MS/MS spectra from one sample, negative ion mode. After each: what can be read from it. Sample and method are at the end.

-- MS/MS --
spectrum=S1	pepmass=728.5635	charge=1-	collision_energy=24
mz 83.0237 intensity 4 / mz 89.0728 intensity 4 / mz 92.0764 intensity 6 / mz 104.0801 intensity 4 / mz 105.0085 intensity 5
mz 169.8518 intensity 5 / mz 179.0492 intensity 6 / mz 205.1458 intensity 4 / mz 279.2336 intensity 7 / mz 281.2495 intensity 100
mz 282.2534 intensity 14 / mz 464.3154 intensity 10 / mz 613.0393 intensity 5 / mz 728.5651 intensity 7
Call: C41H79NO7P-; most likely C41H80NO7P as [M-H]-. No structure assigned. Likely class: Glycerophospholipids. RT 12.7 min.

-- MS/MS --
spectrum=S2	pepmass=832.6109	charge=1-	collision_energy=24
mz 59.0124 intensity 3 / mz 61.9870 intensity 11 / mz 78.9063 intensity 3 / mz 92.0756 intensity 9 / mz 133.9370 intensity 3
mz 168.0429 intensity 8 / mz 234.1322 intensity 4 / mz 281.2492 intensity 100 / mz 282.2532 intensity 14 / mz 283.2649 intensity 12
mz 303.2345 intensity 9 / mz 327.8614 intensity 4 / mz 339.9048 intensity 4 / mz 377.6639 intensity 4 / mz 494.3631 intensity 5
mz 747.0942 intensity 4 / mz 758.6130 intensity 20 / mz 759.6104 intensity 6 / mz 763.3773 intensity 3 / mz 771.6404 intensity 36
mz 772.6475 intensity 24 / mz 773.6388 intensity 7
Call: Fragment formulas: 303.2345 C20H31O2-, 283.2649 C18H35O2-, 281.2492 C18H33O2-, 168.0429 C4H11NO4P-. Composition C45H87NO10P-; not identified further. Likely class: Glycerophospholipids. RT 12.7 min.

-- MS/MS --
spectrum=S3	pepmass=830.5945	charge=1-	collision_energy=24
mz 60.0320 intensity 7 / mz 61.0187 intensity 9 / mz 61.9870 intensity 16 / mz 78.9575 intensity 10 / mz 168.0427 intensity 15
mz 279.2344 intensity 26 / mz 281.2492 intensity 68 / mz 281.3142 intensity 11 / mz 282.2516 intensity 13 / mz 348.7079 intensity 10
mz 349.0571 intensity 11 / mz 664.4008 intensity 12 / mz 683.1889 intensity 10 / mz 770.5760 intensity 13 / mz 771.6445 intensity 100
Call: Assigned ions: 281.2492 C18H33O2-, 279.2344 C18H31O2-, 168.0427 C4H11NO4P-. Fragments are those of a phosphatidylcholine. Mass fits PC 18:1_18:1, C44H84NO8P, as [M+HCOO]-. RT 12.7 min.

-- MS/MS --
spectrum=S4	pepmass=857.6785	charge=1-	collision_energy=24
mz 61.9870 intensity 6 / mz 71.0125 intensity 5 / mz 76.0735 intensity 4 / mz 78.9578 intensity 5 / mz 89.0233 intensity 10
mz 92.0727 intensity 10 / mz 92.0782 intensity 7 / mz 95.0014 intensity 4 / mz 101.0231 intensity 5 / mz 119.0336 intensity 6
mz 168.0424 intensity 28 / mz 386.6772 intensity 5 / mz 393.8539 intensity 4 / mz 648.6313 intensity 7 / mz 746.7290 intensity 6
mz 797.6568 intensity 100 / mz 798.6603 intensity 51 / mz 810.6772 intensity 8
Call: Fragments: 648.6313 C42H82NO3-, 168.0424 C4H11NO4P-, 92.0727 C3H10NO2-, 89.0233 C3H5O3-, 78.9578 O3P-, 71.0125 C3H3O2-. Level 3: SM 42:2;O2 | C47H93N2O6P | [M+HCOO]-. RT 12.8 min.

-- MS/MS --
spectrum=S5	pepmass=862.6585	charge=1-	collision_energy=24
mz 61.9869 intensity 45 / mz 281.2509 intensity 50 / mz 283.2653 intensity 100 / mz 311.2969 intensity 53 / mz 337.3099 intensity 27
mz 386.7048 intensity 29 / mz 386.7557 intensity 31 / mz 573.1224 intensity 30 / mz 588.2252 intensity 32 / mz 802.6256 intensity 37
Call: Main product ions: 311.2969 C20H39O2-, 283.2653 C18H35O2-, 281.2509 C18H33O2-. Level 3: PC 18:0_20:0 | C46H92NO8P | [M+HCOO]-. RT 12.8 min.

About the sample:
Organism: Homo sapiens
MS platform: Thermo Q Exactive Orbitrap
Preparation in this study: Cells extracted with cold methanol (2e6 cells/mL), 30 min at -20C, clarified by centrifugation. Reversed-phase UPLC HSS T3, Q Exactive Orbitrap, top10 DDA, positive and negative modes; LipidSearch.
This injection: genotype: IFITM3 overexpression; material: cultured cells; strain: K562; group: K562 Oe-IFITM3; chromatography: Reversed phase; ACQUITY UPLC HSS T3 (150 x 2.1mm,1.8um)
Dataset: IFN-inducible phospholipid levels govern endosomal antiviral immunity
